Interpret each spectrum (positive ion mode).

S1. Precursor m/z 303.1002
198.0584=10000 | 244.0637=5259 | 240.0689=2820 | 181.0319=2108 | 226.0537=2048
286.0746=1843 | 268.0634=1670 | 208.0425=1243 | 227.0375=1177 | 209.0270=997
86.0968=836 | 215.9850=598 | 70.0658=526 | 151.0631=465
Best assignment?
C12H19N2O5S+; most likely C12H15NO5S as [M+NH4]+. No structure assigned. Class: Carboxylic acids and derivatives. Confidence 0.98. RT 1.6 min.
Annotated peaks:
  286.0746: C12H16NO5S+
  268.0634: C12H14NO4S+
  244.0637: C10H14NO4S+
  240.0689: C11H14NO3S+
  227.0375: C10H11O4S+
  226.0537: C10H12NO3S+
  209.0270: C10H9O3S+
  208.0425: C10H10NO2S+
  198.0584: C9H12NO2S+
  181.0319: C9H9O2S+
  86.0968: C5H12N+
  70.0658: C4H8N+

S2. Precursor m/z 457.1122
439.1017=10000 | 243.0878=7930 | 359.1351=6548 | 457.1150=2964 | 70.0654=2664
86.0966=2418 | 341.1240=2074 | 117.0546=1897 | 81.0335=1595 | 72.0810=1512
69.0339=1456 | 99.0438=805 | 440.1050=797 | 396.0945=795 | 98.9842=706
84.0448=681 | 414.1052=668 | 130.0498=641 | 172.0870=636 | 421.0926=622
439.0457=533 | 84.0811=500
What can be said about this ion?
[M+H]+ of flavin mononucleotide (C17H21N4O9P); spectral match. Cc1cc2nc3c(=O)[nH]c(=O)nc-3n(CC(O)C(O)C(O)COP(=O)(O)O)c2cc1C No standard was run, so an isomer is possible. (Nucleosides, nucleotides, and analogues / Flavin nucleotides). RT 1.6 min.
Annotated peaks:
  457.1150: precursor
  439.1017: C17H20N4O8P+
  421.0926: C17H18N4O7P+
  414.1052: C16H21N3O8P+
  396.0945: C16H19N3O7P+
  359.1351: C17H19N4O5+
  172.0870: C10H10N3+
  117.0546: C5H9O3+
  99.0438: C5H7O2+
  98.9842: H4O4P+
  84.0811: C5H10N+
  81.0335: C5H5O+
  72.0810: C4H10N+
  70.0654: C4H8N+
  69.0339: C4H5O+

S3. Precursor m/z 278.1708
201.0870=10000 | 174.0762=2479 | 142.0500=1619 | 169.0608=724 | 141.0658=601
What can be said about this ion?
Ion formula C11H24N3O5+; adduct and structure open. Another ion of the same compound would help confirm this. Confidence 0.95. RT 1.6 min.
Annotated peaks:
  201.0870: C8H13N2O4+
  174.0762: C7H12NO4+
  142.0500: C6H8NO3+
  141.0658: C6H9N2O2+

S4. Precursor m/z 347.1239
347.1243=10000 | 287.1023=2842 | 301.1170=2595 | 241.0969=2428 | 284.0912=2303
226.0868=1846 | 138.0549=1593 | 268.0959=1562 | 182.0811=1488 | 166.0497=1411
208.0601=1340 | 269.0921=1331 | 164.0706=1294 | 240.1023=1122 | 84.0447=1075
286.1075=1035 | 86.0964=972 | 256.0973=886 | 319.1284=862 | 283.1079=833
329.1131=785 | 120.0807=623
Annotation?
C17H19N2O6+; most likely C17H18N2O6 as [M+H]+. No structure assigned. Confidence 0.79. RT 1.8 min.
Annotated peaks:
  347.1243: precursor
  329.1131: C17H17N2O5+
  319.1284: C16H19N2O5+
  301.1170: C16H17N2O4+
  287.1023: C15H15N2O4+
  286.1075: C16H16NO4+
  284.0912: C16H14NO4+
  283.1079: C16H15N2O3+
  269.0921: C15H13N2O3+
  268.0959: C16H14NO3+
  256.0973: C15H14NO3+
  241.0969: C14H13N2O2+
  240.1023: C15H14NO2+
  226.0868: C14H12NO2+
  208.0601: C10H10NO4+
  182.0811: C9H12NO3+
  166.0497: C8H8NO3+
  164.0706: C9H10NO2+
  138.0549: C7H8NO2+
  120.0807: C8H10N+
  86.0964: C5H12N+
  84.0447: C4H6NO+

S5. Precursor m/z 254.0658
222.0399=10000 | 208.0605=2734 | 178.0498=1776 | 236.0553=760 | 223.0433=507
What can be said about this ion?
C11H12NO6+; most likely C11H11NO6 as [M+H]+. No structure assigned. Confidence 0.90. RT 1.9 min.
Annotated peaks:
  236.0553: C11H10NO5+
  222.0399: C10H8NO5+
  208.0605: C10H10NO4+
  178.0498: C9H8NO3+

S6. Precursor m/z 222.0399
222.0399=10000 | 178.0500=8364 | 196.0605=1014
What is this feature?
Tentative composition C10H8NO5+. Confidence 0.81. RT 1.9 min.
Annotated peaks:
  222.0399: precursor
  178.0500: C9H8NO3+

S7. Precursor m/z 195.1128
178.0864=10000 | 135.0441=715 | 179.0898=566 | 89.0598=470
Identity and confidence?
C10H15N2O2+; most likely C10H14N2O2 as [M+H]+. No structure assigned. Confidence 0.92. RT 1.9 min.
Annotated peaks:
  178.0864: C10H12NO2+
  135.0441: C8H7O2+

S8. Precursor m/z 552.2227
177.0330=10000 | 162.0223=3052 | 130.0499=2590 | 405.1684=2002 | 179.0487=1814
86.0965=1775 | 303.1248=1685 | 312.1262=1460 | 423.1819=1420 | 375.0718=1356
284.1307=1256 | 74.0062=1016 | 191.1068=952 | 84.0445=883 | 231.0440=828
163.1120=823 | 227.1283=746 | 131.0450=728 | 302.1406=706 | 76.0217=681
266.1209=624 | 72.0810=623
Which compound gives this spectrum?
C22H38N3O11S+; most likely C22H37N3O11S as [M+H]+. No structure assigned. Class: Carboxylic acids and derivatives. Confidence 0.97. RT 2.0 min.
Annotated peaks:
  405.1684: C17H29N2O7S+
  375.0718: C10H19N2O11S+
  312.1262: C15H22NO4S+
  302.1406: C14H24NO4S+
  284.1307: C14H22NO3S+
  266.1209: C14H20NO2S+
  227.1283: C12H19O4+
  191.1068: C12H15O2+
  163.1120: C11H15O+
  162.0223: C5H8NO3S+
  131.0450: C4H7N2O3+
  130.0499: C5H8NO3+
  86.0965: C5H12N+
  84.0445: C4H6NO+
  76.0217: C2H6NS+
  74.0062: C2H4NS+
  72.0810: C4H10N+

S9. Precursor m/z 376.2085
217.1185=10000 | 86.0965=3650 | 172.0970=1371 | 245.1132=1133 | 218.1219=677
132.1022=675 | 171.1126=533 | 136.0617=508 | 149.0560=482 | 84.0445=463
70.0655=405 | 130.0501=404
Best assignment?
C16H30N3O7+; most likely C16H29N3O7 as [M+H]+. No structure assigned. Class: Carboxylic acids and derivatives. Confidence 0.98. RT 2.0 min.
Annotated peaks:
  245.1132: C10H17N2O5+
  217.1185: C9H17N2O4+
  172.0970: C8H14NO3+
  171.1126: C8H15N2O2+
  149.0560: C4H9N2O4+
  132.1022: C6H14NO2+
  130.0501: C5H8NO3+
  86.0965: C5H12N+
  84.0445: C4H6NO+
  70.0655: C4H8N+

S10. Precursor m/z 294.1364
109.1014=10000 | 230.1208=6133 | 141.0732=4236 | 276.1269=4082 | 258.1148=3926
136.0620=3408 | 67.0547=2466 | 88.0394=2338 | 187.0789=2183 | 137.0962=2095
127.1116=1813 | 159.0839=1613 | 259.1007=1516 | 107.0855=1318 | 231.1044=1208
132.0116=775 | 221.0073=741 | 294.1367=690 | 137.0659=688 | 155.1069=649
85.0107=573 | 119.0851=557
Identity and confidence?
C12H24NO5S+; most likely C12H23NO5S as [M+H]+. No structure assigned. Class: Carboxylic acids and derivatives. Confidence 0.97. RT 2.1 min.
Annotated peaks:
  294.1367: precursor
  276.1269: C12H22NO4S+
  259.1007: C12H19O4S+
  258.1148: C12H20NO3S+
  231.1044: C11H19O3S+
  230.1208: C11H20NO2S+
  187.0789: C9H15O2S+
  159.0839: C8H15OS+
  155.1069: C9H15O2+
  141.0732: C8H13S+
  137.0962: C9H13O+
  132.0116: C4H6NO2S+
  127.1116: C8H15O+
  119.0851: C9H11+
  109.1014: C8H13+
  107.0855: C8H11+
  88.0394: C3H6NO2+
  85.0107: C4H5S+
  67.0547: C5H7+

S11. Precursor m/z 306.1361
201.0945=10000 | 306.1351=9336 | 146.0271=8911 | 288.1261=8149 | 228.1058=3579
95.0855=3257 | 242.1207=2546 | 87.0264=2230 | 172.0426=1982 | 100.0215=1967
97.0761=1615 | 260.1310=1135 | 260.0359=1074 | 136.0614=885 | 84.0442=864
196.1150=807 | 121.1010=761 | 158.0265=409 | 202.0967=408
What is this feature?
C13H24NO5S+; most likely C13H23NO5S as [M+H]+. No structure assigned. Class: Carboxylic acids and derivatives. Confidence 0.96. RT 2.1 min.
Annotated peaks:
  306.1351: precursor
  288.1261: C13H22NO4S+
  260.1310: C12H22NO3S+
  242.1207: C12H20NO2S+
  228.1058: C11H18NO2S+
  201.0945: C10H17O2S+
  196.1150: C11H18NS+
  172.0426: C7H10NO2S+
  158.0265: C6H8NO2S+
  146.0271: C5H8NO2S+
  136.0614: C4H10NO4+
  121.1010: C9H13+
  100.0215: C4H6NS+
  95.0855: C7H11+
  87.0264: C4H7S+
  84.0442: C4H6NO+

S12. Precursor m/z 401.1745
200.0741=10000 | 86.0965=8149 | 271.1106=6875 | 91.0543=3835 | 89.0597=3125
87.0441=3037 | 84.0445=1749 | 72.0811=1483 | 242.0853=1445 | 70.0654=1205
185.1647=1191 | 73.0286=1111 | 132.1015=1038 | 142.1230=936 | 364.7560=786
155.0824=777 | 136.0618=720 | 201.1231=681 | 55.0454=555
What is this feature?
C18H29N2O6S+; most likely C18H28N2O6S as [M+H]+. No structure assigned. Class: Carboxylic acids and derivatives. Confidence 0.91. RT 2.2 min.
Annotated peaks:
  271.1106: C12H19N2O3S+
  242.0853: C11H16NO3S+
  201.1231: C9H17N2O3+
  200.0741: C9H14NO2S+
  185.1647: C10H21N2O+
  155.0824: C7H11N2O2+
  142.1230: C8H16NO+
  132.1015: C6H14NO2+
  91.0543: C7H7+
  89.0597: C4H9O2+
  87.0441: C4H7O2+
  86.0965: C5H12N+
  84.0445: C4H6NO+
  73.0286: C3H5O2+
  72.0811: C4H10N+
  70.0654: C4H8N+
Ranked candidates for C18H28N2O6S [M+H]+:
  20% CC(C)(CO)C(O)C(=O)NCCC(=O)NCCS(=O)(=O)Cc1ccccc1 (in silico)
  80% none of these

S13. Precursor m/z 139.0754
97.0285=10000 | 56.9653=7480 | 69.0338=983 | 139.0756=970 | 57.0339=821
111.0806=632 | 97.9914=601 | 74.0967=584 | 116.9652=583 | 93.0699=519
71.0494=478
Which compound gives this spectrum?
Ion formula C8H11O2+; adduct and structure open. Confidence 0.99. RT 2.2 min.
Annotated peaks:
  139.0756: precursor
  111.0806: C7H11O+
  97.0285: C5H5O2+
  93.0699: C7H9+
  71.0494: C4H7O+
  69.0338: C4H5O+
  57.0339: C3H5O+
Ranked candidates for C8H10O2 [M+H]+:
  10% CCCC(=O)c1ccco1
  90% none of these

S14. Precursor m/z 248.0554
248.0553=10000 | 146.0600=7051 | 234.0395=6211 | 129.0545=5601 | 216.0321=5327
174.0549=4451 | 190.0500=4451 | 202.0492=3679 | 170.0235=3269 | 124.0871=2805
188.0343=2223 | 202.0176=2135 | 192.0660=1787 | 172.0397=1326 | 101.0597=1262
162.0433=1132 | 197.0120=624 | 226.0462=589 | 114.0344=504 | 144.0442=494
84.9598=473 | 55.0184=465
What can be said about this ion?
C12H10NO5+; most likely C12H9NO5 as [M+H]+. No structure assigned. Confidence 0.99. RT 2.3 min.
Annotated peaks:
  248.0553: precursor
  234.0395: C11H8NO5+
  202.0492: C11H8NO3+
  192.0660: C10H10NO3+
  190.0500: C10H8NO3+
  188.0343: C10H6NO3+
  174.0549: C10H8NO2+
  172.0397: C10H6NO2+
  146.0600: C9H8NO+
  144.0442: C9H6NO+
  55.0184: C3H3O+

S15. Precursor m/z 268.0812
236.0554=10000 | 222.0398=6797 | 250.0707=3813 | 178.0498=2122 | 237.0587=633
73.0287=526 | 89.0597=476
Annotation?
Tentative composition C12H14NO6+. Confidence 0.88. RT 2.4 min.
Annotated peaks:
  250.0707: C12H12NO5+
  236.0554: C11H10NO5+
  222.0398: C10H8NO5+
  178.0498: C9H8NO3+
  89.0597: C4H9O2+
  73.0287: C3H5O2+

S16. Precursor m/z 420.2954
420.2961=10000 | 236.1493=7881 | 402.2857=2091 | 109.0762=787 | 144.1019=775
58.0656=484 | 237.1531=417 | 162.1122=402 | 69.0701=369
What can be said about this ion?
Ion C21H42NO7+; neutral C21H41NO7, RDBE 2; structure open. RT 2.5 min.
Annotated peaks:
  420.2961: precursor
  402.2857: C21H40NO6+
  236.1493: C10H22NO5+
  162.1122: C7H16NO3+
  144.1019: C7H14NO2+
  69.0701: C5H9+
  58.0656: C3H8N+

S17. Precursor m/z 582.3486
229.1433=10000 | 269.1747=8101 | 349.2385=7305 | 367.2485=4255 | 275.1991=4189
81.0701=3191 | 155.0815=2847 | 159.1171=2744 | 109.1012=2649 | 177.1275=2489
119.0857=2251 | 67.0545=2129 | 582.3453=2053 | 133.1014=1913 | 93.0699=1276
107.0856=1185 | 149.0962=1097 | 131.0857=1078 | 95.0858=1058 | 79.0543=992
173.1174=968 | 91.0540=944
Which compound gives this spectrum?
C27H52NO12+; most likely C27H48O12 as [M+NH4]+. No structure assigned. Confidence 0.94. RT 2.6 min.
Annotated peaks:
  582.3453: precursor
  275.1991: C18H27O2+
  269.1747: C15H25O4+
  229.1433: C12H21O4+
  177.1275: C12H17O+
  173.1174: C9H17O3+
  159.1171: C12H15+
  149.0962: C10H13O+
  133.1014: C10H13+
  131.0857: C10H11+
  119.0857: C9H11+
  109.1012: C8H13+
  107.0856: C8H11+
  95.0858: C7H11+
  93.0699: C7H9+
  91.0540: C7H7+
  81.0701: C6H9+
  79.0543: C6H7+
  67.0545: C5H7+

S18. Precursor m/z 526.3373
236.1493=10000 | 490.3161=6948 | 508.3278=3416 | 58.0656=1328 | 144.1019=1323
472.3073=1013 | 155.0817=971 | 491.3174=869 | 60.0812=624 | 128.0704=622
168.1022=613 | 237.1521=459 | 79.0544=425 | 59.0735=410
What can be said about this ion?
C28H48NO8+; most likely C28H47NO8 as [M+H]+. No structure assigned. Confidence 0.86. RT 2.8 min.
Annotated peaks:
  508.3278: C28H46NO7+
  490.3161: C28H44NO6+
  472.3073: C28H42NO5+
  236.1493: C10H22NO5+
  168.1022: C9H14NO2+
  144.1019: C7H14NO2+
  128.0704: C6H10NO2+
  79.0544: C6H7+
  60.0812: C3H10N+
  58.0656: C3H8N+

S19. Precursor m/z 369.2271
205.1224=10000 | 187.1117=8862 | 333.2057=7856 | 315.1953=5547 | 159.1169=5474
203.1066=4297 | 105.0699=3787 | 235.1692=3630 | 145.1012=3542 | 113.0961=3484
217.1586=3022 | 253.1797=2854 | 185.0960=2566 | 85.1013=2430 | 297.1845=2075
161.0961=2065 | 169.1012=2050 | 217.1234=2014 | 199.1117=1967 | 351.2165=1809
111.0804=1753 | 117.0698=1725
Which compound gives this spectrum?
C20H33O6+; most likely C20H32O6 as [M+H]+. No structure assigned. Confidence 0.77. RT 2.8 min.
Annotated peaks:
  351.2165: C20H31O5+
  333.2057: C20H29O4+
  315.1953: C20H27O3+
  297.1845: C20H25O2+
  253.1797: C15H25O3+
  235.1692: C15H23O2+
  217.1586: C15H21O+
  205.1224: C13H17O2+
  199.1117: C14H15O+
  187.1117: C13H15O+
  185.0960: C13H13O+
  169.1012: C13H13+
  161.0961: C11H13O+
  159.1169: C12H15+
  145.1012: C11H13+
  117.0698: C9H9+
  113.0961: C7H13O+
  111.0804: C7H11O+
  105.0699: C8H9+
  85.1013: C6H13+

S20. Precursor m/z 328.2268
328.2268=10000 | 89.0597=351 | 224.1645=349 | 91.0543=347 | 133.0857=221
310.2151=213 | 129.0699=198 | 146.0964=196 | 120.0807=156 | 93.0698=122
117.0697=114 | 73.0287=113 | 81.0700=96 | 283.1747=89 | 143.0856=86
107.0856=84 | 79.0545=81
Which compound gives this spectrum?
Ion formula C21H30NO2+; adduct and structure open. Confidence 1.00. RT 2.8 min.
Annotated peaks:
  328.2268: precursor
  310.2151: C21H28NO+
  224.1645: C13H22NO2+
  146.0964: C10H12N+
  143.0856: C11H11+
  129.0699: C10H9+
  120.0807: C8H10N+
  117.0697: C9H9+
  107.0856: C8H11+
  93.0698: C7H9+
  91.0543: C7H7+
  81.0700: C6H9+
  79.0545: C6H7+
  73.0287: C3H5O2+

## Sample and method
Source given for the study: environmental samples
Acquired on: Q Exactive
Study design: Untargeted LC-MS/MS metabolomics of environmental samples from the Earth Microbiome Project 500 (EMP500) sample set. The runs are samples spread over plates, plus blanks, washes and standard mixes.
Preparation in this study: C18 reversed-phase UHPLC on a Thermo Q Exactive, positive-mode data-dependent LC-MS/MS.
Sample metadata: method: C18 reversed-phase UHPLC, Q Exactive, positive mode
Study: EMP 500 Metabolomics
Keywords: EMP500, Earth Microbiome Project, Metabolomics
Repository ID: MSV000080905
